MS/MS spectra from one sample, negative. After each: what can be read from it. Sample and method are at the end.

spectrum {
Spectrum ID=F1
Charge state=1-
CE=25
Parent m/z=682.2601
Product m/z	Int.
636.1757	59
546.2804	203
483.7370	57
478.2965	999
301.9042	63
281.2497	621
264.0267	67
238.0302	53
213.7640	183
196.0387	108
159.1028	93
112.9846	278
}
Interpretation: Level 4: C29H39F2N7O8P-. It comes off at 125 s.
Peak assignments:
- 159.1028: C8H15O3-
- 281.2497: C18H33O2-
- 478.2965: C23H37FN7O3-

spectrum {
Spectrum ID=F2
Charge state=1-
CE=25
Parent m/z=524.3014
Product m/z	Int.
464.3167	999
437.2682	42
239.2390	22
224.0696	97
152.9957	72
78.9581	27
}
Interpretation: Ion formula C24H47NO9P-; adduct and structure open. Likely class: Glycerophospholipids. Estimated probability 1.00. It comes off at 126 s.
Peak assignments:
- 152.9957: C3H6O5P-
- 224.0696: C7H15NO5P-
- 437.2682: C21H42O7P- (C3H5NO2 lost)

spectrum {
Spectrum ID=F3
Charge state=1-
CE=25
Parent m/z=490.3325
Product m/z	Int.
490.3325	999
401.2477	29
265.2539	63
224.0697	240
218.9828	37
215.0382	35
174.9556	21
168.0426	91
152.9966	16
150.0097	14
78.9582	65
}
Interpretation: Ion formula C25H49NO6P-; adduct and structure open. Likely class: Glycerophospholipids. Estimated probability 0.98. It comes off at 132 s.
Peak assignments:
- 152.9966: C3H6O5P-
- 224.0697: C7H15NO5P-
- 265.2539: C18H33O-
- 401.2477: C21H38O5P- (C4H11NO lost)
- 490.3325: C25H49NO6P- (precursor)

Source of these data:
Sample origin: Homo sapiens
Mass spectrometer: ABI Sciex 6600 TripleTOF
Study design: Untargeted metabolomics of wild-type and circLARP2-deficient (CRISPR knockout) PLC hepatocellular carcinoma cells. The study asks how loss of this circular RNA changes cellular metabolism and lipid content.
Run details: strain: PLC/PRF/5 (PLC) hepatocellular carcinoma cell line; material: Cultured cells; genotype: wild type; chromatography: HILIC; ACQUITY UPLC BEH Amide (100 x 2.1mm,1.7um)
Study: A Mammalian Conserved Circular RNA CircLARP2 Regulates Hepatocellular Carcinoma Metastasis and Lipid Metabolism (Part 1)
